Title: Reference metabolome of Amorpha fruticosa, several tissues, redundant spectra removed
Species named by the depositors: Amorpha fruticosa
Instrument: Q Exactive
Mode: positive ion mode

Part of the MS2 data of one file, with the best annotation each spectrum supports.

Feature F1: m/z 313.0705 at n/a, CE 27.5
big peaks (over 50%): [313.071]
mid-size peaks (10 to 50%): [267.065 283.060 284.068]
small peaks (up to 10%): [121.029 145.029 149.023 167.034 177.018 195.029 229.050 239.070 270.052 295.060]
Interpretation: Ion C17H13O6+, likely [M+H]+ of C17H12O6; structure open. Class: Flavonoids. (p = 0.97).
Fragment ions: 121.029 C7H5O2+; 145.029 C9H5O2+; 149.023 C8H5O3+; 167.034 C8H7O4+; 177.018 C9H5O4+; 195.029 C9H7O5+; 229.050 C13H9O4+; 239.070 C15H11O3+; 267.065 C16H11O4+; 270.052 C15H10O5+•; 283.060 C16H11O5+; 284.068 C16H12O5+•; 295.060 C17H11O5+; 313.071 C17H13O6+ (precursor)

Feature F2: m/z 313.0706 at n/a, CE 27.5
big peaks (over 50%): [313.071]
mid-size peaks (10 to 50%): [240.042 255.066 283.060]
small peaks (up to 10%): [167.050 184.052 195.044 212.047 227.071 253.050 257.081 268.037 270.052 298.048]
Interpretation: Ion C17H13O6+, likely [M+H]+ of C17H12O6; structure open. Class: Isoflavonoids. (p = 0.99).
Ranked candidates for C17H12O6 [M+H]+: fujikinetin, COc1cc2c(=O)c(-c3ccc4c(c3)OCO4)coc2cc1O: 11%; none of these: 89%
Fragment ions: 167.050 C12H7O+; 184.052 C12H8O2+•; 195.044 C13H7O2+; 212.047 C13H8O3+•; 227.071 C14H11O3+; 240.042 C14H8O4+•; 253.050 C15H9O4+; 255.066 C15H11O4+; 257.081 C15H13O4+; 268.037 C15H8O5+•; 270.052 C15H10O5+•; 283.060 C16H11O5+; 298.048 C16H10O6+•; 313.071 C17H13O6+ (precursor)

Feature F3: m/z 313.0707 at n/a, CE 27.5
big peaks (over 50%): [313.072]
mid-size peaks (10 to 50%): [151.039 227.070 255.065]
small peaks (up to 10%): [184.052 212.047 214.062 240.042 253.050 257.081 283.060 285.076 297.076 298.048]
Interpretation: Ion C17H13O6+, likely [M+H]+ of C17H12O6; structure open. (p = 0.96).
Fragment ions: 151.039 C8H7O3+; 184.052 C12H8O2+•; 212.047 C13H8O3+•; 214.062 C13H10O3+•; 227.070 C14H11O3+; 240.042 C14H8O4+•; 253.050 C15H9O4+; 255.065 C15H11O4+; 257.081 C15H13O4+; 283.060 C16H11O5+; 285.076 C16H13O5+; 298.048 C16H10O6+•; 313.072 C17H13O6+ (precursor)

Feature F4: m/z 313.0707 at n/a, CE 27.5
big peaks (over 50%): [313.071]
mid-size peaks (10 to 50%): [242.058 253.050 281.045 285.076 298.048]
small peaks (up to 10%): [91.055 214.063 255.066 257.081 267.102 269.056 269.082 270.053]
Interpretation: Ion C17H13O6+, likely [M+H]+ of C17H12O6; structure open. (p = 0.72).
Fragment ions: 91.055 C7H7+; 214.063 C13H10O3+•; 242.058 C14H10O4+•; 253.050 C15H9O4+; 255.066 C15H11O4+; 257.081 C15H13O4+; 269.082 C16H13O4+; 270.053 C15H10O5+•; 281.045 C16H9O5+; 285.076 C16H13O5+; 298.048 C16H10O6+•; 313.071 C17H13O6+ (precursor)

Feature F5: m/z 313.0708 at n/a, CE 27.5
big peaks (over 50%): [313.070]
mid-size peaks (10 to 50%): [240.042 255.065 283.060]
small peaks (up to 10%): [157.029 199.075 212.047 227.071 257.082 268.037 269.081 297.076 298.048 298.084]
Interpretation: Ion C17H13O6+, likely [M+H]+ of C17H12O6; structure open. Class: Isoflavonoids. (p = 0.93).
Ranked candidates for C17H12O6 [M+H]+: fujikinetin, COc1cc2c(=O)c(-c3ccc4c(c3)OCO4)coc2cc1O: 10%; none of these: 90%
Fragment ions: 199.075 C13H11O2+; 212.047 C13H8O3+•; 227.071 C14H11O3+; 240.042 C14H8O4+•; 255.065 C15H11O4+; 268.037 C15H8O5+•; 269.081 C16H13O4+; 283.060 C16H11O5+; 298.048 C16H10O6+•; 313.070 C17H13O6+ (precursor)

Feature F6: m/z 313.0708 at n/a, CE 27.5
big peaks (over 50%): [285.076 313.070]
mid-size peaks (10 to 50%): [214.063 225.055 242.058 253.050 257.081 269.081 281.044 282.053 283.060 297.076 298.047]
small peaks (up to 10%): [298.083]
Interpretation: The ion is C17H13O6+. (p = 1.00).
Fragment ions: 214.063 C13H10O3+•; 225.055 C14H9O3+; 242.058 C14H10O4+•; 253.050 C15H9O4+; 257.081 C15H13O4+; 269.081 C16H13O4+; 281.044 C16H9O5+; 282.053 C16H10O5+•; 283.060 C16H11O5+; 285.076 C16H13O5+; 298.047 C16H10O6+•; 313.070 C17H13O6+ (precursor)

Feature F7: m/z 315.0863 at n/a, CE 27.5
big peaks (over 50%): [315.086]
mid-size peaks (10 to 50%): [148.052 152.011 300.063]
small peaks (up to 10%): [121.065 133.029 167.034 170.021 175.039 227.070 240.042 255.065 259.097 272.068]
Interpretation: Ion C17H15O6+, likely [M+H]+ of C17H14O6; structure open. Class: Isoflavonoids. (p = 1.00).
Fragment ions: 121.065 C8H9O+; 133.029 C8H5O2+; 148.052 C9H8O2+•; 152.011 C7H4O4+•; 167.034 C8H7O4+; 175.039 C10H7O3+; 227.070 C14H11O3+; 240.042 C14H8O4+•; 255.065 C15H11O4+; 259.097 C15H15O4+; 300.063 C16H12O6+•; 315.086 C17H15O6+ (precursor)

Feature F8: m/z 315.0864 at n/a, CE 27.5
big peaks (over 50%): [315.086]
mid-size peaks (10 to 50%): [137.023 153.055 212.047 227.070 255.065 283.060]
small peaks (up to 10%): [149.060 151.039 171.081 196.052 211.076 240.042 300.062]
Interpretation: Ion C17H15O6+, likely [M+H]+ of C17H14O6; structure open. (p = 0.96).
Fragment ions: 137.023 C7H5O3+; 149.060 C9H9O2+; 151.039 C8H7O3+; 153.055 C8H9O3+; 171.081 C12H11O+; 196.052 C13H8O2+•; 211.076 C14H11O2+; 212.047 C13H8O3+•; 227.070 C14H11O3+; 240.042 C14H8O4+•; 255.065 C15H11O4+; 283.060 C16H11O5+; 300.062 C16H12O6+•; 315.086 C17H15O6+ (precursor)

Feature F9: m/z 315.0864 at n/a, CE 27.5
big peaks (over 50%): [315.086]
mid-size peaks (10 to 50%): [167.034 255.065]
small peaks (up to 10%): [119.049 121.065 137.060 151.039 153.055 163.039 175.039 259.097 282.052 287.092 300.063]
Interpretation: Ion C17H15O6+, likely [M+H]+ of C17H14O6; structure open. (p = 0.97).
Fragment ions: 119.049 C8H7O+; 121.065 C8H9O+; 137.060 C8H9O2+; 151.039 C8H7O3+; 153.055 C8H9O3+; 163.039 C9H7O3+; 167.034 C8H7O4+; 175.039 C10H7O3+; 255.065 C15H11O4+; 259.097 C15H15O4+; 282.052 C16H10O5+•; 287.092 C16H15O5+; 300.063 C16H12O6+•; 315.086 C17H15O6+ (precursor)

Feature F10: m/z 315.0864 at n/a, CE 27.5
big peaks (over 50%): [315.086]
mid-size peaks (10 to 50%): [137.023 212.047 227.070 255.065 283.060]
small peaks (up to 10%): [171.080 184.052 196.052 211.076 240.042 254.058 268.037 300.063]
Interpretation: Ion C17H15O6+, likely [M+H]+ of C17H14O6; structure open. (p = 0.98).
Fragment ions: 137.023 C7H5O3+; 171.080 C12H11O+; 184.052 C12H8O2+•; 196.052 C13H8O2+•; 211.076 C14H11O2+; 212.047 C13H8O3+•; 227.070 C14H11O3+; 240.042 C14H8O4+•; 254.058 C15H10O4+•; 255.065 C15H11O4+; 268.037 C15H8O5+•; 283.060 C16H11O5+; 300.063 C16H12O6+•; 315.086 C17H15O6+ (precursor)

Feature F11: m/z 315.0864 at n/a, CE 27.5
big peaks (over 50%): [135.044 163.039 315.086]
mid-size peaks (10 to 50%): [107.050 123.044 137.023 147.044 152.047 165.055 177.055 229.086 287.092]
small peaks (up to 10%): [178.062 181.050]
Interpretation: Ion C17H15O6+, likely [M+H]+ of C17H14O6; structure open. (p = 0.97).
Ranked candidates for C17H14O6 [M+H]+: COc1cc2c(cc1C1COc3cc(O)ccc3C1=O)OCO2: 44%; COc1c(C2COc3cc(O)ccc3C2=O)ccc2c1OCO2 (in silico): 3%; none of these: 53%
Fragment ions: 107.050 C7H7O+; 123.044 C7H7O2+; 135.044 C8H7O2+; 137.023 C7H5O3+; 147.044 C9H7O2+; 152.047 C8H8O3+•; 163.039 C9H7O3+; 165.055 C9H9O3+; 177.055 C10H9O3+; 181.050 C9H9O4+; 229.086 C14H13O3+; 287.092 C16H15O5+; 315.086 C17H15O6+ (precursor)

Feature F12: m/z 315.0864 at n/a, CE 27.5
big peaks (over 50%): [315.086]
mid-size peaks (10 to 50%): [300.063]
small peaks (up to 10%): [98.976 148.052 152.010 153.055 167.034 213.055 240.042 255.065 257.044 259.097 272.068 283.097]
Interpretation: Ion C17H15O6+, likely [M+H]+ of C17H14O6; structure open. (p = 0.92).
Fragment ions: 148.052 C9H8O2+•; 152.010 C7H4O4+•; 153.055 C8H9O3+; 167.034 C8H7O4+; 213.055 C13H9O3+; 240.042 C14H8O4+•; 255.065 C15H11O4+; 257.044 C14H9O5+; 259.097 C15H15O4+; 272.068 C15H12O5+•; 300.063 C16H12O6+•; 315.086 C17H15O6+ (precursor)
